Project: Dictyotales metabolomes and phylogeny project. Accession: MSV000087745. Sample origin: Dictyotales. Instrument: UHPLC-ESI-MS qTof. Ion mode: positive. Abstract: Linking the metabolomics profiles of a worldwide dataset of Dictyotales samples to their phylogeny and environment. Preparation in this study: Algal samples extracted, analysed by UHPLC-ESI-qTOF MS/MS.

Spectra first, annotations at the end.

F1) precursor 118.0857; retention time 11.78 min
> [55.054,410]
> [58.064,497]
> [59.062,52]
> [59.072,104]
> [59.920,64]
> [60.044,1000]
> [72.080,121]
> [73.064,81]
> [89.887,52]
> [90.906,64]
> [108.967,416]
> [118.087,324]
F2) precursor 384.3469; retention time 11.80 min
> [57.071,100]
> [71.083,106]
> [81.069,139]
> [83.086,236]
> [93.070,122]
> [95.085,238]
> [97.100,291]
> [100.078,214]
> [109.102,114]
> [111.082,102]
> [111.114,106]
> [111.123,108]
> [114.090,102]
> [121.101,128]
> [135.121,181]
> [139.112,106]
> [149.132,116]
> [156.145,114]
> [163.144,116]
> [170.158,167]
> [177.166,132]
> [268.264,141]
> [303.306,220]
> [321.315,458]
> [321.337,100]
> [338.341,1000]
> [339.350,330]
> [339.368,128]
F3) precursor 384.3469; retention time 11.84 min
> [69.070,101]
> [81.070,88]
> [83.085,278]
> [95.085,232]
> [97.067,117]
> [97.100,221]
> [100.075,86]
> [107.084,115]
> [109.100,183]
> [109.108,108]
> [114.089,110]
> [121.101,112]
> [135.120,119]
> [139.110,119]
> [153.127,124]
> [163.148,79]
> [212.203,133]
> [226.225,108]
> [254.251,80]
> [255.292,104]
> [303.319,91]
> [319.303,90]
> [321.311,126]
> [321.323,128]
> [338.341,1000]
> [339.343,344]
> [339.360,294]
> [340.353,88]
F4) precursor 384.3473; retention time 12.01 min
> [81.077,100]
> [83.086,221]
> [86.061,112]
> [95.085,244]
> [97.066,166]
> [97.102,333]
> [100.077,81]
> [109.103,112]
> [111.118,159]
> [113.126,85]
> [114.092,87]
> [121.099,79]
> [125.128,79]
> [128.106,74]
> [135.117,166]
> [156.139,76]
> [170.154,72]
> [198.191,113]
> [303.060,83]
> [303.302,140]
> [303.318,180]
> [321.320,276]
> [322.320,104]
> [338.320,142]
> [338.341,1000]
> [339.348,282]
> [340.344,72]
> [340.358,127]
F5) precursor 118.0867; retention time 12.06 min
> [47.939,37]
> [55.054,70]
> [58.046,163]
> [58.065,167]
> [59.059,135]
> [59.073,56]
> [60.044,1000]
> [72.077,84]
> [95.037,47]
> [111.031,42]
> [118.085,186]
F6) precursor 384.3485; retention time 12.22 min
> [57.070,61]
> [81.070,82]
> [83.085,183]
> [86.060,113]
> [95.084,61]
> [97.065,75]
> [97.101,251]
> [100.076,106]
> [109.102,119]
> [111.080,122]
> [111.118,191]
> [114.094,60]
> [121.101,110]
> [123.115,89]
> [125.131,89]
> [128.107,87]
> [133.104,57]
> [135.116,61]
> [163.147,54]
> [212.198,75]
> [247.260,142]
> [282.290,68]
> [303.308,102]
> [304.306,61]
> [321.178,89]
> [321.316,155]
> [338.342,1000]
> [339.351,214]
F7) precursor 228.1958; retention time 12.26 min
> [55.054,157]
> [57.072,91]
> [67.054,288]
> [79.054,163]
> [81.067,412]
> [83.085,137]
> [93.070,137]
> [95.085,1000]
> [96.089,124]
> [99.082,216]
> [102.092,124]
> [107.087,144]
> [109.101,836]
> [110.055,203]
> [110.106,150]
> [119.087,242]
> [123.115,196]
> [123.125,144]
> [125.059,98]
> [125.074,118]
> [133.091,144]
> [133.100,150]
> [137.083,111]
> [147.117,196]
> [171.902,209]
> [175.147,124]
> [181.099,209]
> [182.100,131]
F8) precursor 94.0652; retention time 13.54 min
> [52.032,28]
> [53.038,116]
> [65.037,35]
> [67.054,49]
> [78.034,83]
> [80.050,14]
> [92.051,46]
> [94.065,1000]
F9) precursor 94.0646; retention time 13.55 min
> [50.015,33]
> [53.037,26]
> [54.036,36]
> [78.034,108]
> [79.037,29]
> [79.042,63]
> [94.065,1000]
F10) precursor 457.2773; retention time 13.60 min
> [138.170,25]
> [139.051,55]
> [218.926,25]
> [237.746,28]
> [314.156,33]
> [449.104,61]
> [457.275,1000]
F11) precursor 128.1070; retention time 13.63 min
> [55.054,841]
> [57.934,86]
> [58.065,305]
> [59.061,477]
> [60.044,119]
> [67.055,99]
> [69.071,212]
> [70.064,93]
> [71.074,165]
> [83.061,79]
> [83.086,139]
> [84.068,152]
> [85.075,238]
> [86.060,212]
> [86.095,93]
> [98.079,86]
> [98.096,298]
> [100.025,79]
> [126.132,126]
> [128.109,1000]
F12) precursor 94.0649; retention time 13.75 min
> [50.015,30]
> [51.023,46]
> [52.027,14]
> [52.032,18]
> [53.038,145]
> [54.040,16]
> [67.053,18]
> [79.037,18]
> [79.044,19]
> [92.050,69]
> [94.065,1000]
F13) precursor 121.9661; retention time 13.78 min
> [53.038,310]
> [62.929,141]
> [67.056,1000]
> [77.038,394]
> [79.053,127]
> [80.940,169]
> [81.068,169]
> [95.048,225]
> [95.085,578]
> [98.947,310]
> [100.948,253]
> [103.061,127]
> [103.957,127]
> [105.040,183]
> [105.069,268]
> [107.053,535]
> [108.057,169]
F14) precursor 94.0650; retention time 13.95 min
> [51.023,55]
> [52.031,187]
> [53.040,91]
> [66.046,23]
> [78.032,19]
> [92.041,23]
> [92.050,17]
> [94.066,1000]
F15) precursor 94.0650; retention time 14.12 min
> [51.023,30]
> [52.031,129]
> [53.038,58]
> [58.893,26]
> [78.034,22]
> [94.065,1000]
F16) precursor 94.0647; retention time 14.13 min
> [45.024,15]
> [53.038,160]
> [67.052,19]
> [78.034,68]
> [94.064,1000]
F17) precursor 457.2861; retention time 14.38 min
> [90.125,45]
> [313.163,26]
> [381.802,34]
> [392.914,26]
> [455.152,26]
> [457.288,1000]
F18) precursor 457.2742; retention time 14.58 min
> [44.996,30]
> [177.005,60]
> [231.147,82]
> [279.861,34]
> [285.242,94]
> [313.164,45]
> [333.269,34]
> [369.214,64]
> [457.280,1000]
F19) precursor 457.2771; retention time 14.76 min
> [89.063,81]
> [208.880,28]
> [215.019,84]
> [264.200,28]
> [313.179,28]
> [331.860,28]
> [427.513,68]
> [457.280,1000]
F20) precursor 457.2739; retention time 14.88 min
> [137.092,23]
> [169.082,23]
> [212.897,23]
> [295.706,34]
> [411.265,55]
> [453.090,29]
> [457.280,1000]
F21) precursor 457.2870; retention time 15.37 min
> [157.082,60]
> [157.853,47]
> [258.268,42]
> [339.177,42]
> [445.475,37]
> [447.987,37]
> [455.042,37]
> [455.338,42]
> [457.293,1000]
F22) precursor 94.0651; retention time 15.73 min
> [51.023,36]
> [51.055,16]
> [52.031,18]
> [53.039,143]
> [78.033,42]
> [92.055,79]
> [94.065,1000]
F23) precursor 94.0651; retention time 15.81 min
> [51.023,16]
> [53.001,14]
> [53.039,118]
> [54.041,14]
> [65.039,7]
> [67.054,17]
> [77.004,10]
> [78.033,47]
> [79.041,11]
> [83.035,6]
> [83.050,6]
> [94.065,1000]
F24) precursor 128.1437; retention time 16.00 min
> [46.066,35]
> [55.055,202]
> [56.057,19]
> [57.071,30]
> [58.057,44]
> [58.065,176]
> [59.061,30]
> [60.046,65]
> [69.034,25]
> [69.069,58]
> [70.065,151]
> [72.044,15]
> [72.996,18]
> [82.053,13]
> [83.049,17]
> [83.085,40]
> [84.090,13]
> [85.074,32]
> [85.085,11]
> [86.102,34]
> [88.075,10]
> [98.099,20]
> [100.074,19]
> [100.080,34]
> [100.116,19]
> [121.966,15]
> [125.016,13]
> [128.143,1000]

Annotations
F1 (118.0857): Ion formula C5H12NO2+; adduct and structure open.
Peak assignments: m/z 118.087 C5H12NO2+ (precursor); m/z 73.064 C4H9O+ loss of CH3NO; m/z 72.080 C4H10N+ loss of CH2O2; m/z 60.044 C2H6NO+ loss of C3H6O; m/z 55.054 C4H7+ loss of CH5NO2
F2 (384.3469): Ion formula C23H46NO3+; adduct and structure open.
Peak assignments: m/z 338.341 C22H44NO+ loss of CH2O2; m/z 321.315 C22H41O+ loss of CH5NO2; m/z 303.306 C22H39+ loss of CH7NO3; m/z 268.264 C17H34NO+; m/z 149.132 C11H17+; m/z 139.112 C9H15O+; m/z 121.101 C9H13+; m/z 109.102 C8H13+; m/z 95.085 C7H11+; m/z 93.070 C7H9+; m/z 83.086 C6H11+; m/z 81.069 C6H9+; m/z 57.071 C4H9+
F3 (384.3469): Ion formula C23H46NO3+; adduct and structure open.
Peak assignments: m/z 338.341 C22H44NO+ loss of CH2O2; m/z 163.148 C12H19+; m/z 153.127 C10H17O+; m/z 121.101 C9H13+; m/z 109.100 C8H13+; m/z 100.075 C5H10NO+; m/z 97.100 C7H13+; m/z 95.085 C7H11+; m/z 83.085 C6H11+; m/z 81.070 C6H9+; m/z 69.070 C5H9+
F4 (384.3473): Ion formula C23H46NO3+; adduct and structure open.
Peak assignments: m/z 340.358 C22H46NO+ loss of CO2; m/z 338.341 C22H44NO+ loss of CH2O2; m/z 170.154 C10H20NO+; m/z 135.117 C10H15+; m/z 128.106 C7H14NO+; m/z 114.092 C6H12NO+; m/z 97.102 C7H13+; m/z 95.085 C7H11+; m/z 86.061 C4H8NO+; m/z 83.086 C6H11+
F5 (118.0867): Ion formula C5H12NO2+; adduct and structure open.
Peak assignments: m/z 60.044 C2H6NO+ loss of C3H6O; m/z 58.065 C3H8N+ loss of C2H4O2; m/z 55.054 C4H7+ loss of CH5NO2
F6 (384.3485): C23H46NO3+; most likely C23H45NO3 as [M+H]+. No structure assigned.
Peak assignments: m/z 338.342 C22H44NO+ loss of CH2O2; m/z 321.316 C22H41O+ loss of CH5NO2; m/z 128.107 C7H14NO+; m/z 121.101 C9H13+; m/z 111.080 C7H11O+; m/z 100.076 C5H10NO+; m/z 97.101 C7H13+; m/z 97.065 C6H9O+; m/z 86.060 C4H8NO+; m/z 83.085 C6H11+; m/z 81.070 C6H9+; m/z 57.070 C4H9+
F7 (228.1958): Ion formula C13H26NO2+; adduct and structure open.
Possible structures for C13H25NO2 [M+H]+ (probability): 1-(heptan-2-ylamino)cyclopentane-1-carboxylic acid, CCCCCC(C)NC1(C(=O)O)CCCC1 14%; none of these 86%
Peak assignments: m/z 147.117 C11H15+ loss of C2H11NO2; m/z 125.059 C7H9O2+; m/z 109.101 C8H13+; m/z 102.092 C5H12NO+; m/z 95.085 C7H11+; m/z 93.070 C7H9+; m/z 83.085 C6H11+; m/z 79.054 C6H7+; m/z 67.054 C5H7+; m/z 55.054 C4H7+
F8 (94.0652): Ion formula C6H8N+; adduct and structure open.
Peak assignments: m/z 94.065 C6H8N+ (precursor); m/z 80.050 C5H6N+ loss of CH2; m/z 78.034 C5H4N+ loss of CH4; m/z 67.054 C5H7+ loss of HCN; m/z 53.038 C4H5+ loss of C2H3N
F9 (94.0646): C6H8N+; most likely C6H7N as [M+H]+. No structure assigned.
Possible structures (probability): 2-Methylpyridine, Cc1ccccn1 as [M+H]+ 19%; N-Methylpyridinium, C[n+]1ccccc1 as [M]+ 12%; Aniline, Nc1ccccc1 as [M+H]+ 9%; 4-Methylpyridine, Cc1ccncc1 as [M+H]+ 8%; 3-Methylpyridine, Cc1cccnc1 as [M+H]+ 6%; none of these 46%
Peak assignments: m/z 94.065 C6H8N+ (precursor); m/z 79.042 C5H5N+•; m/z 78.034 C5H4N+ loss of CH4; m/z 50.015 C4H2+•
F10 (457.2773): No confident match or formula.
F11 (128.1070): Ion formula C7H14NO+; adduct and structure open.
Peak assignments: m/z 98.096 C6H12N+ loss of CH2O; m/z 86.060 C4H8NO+ loss of C3H6; m/z 83.086 C6H11+ loss of CH3NO; m/z 70.064 C4H8N+ loss of C3H6O; m/z 69.071 C5H9+ loss of C2H5NO; m/z 67.055 C5H7+ loss of C2H7NO; m/z 60.044 C2H6NO+ loss of C5H8; m/z 58.065 C3H8N+ loss of C4H6O; m/z 55.054 C4H7+ loss of C3H7NO
F12 (94.0649): Ion formula C6H8N+; adduct and structure open. Class: Pyridines and derivatives.
Peak assignments: m/z 94.065 C6H8N+ (precursor); m/z 67.053 C5H7+ loss of HCN; m/z 53.038 C4H5+ loss of C2H3N; m/z 51.023 C4H3+ loss of C2H5N; m/z 50.015 C4H2+•
F13 (121.9661): No confident match or formula.
F14 (94.0650): Ion formula C6H8N+; adduct and structure open.
Peak assignments: m/z 94.066 C6H8N+ (precursor); m/z 51.023 C4H3+ loss of C2H5N
F15 (94.0650): Ion formula C6H8N+; adduct and structure open.
Peak assignments: m/z 94.065 C6H8N+ (precursor); m/z 78.034 C5H4N+ loss of CH4; m/z 53.038 C4H5+ loss of C2H3N; m/z 51.023 C4H3+ loss of C2H5N
F16 (94.0647): Ion formula C6H8N+; adduct and structure open.
Peak assignments: m/z 94.064 C6H8N+ (precursor); m/z 78.034 C5H4N+ loss of CH4; m/z 53.038 C4H5+ loss of C2H3N
F17 (457.2861): Unknown.
F18 (457.2742): Not annotated.
F19 (457.2771): No confident match or formula.
F20 (457.2739): No confident match or formula.
F21 (457.2870): No confident match or formula.
F22 (94.0651): Ion formula C6H8N+; adduct and structure open.
Peak assignments: m/z 94.065 C6H8N+ (precursor); m/z 53.039 C4H5+ loss of C2H3N; m/z 51.023 C4H3+ loss of C2H5N
F23 (94.0651): Ion formula C6H8N+; adduct and structure open. Class: Pyridines and derivatives.
Peak assignments: m/z 94.065 C6H8N+ (precursor); m/z 67.054 C5H7+ loss of HCN; m/z 65.039 C5H5+ loss of CH3N; m/z 53.039 C4H5+ loss of C2H3N; m/z 51.023 C4H3+ loss of C2H5N
F24 (128.1437): C8H18N+; most likely C8H17N as [M+H]+. No structure assigned.
Peak assignments: m/z 128.143 C8H18N+ (precursor); m/z 83.085 C6H11+ loss of C2H7N; m/z 70.065 C4H8N+ loss of C4H10; m/z 69.069 C5H9+ loss of C3H9N; m/z 58.065 C3H8N+ loss of C5H10; m/z 57.071 C4H9+ loss of C4H9N; m/z 55.055 C4H7+ loss of C4H11N; m/z 46.066 C2H8N+ loss of C6H10
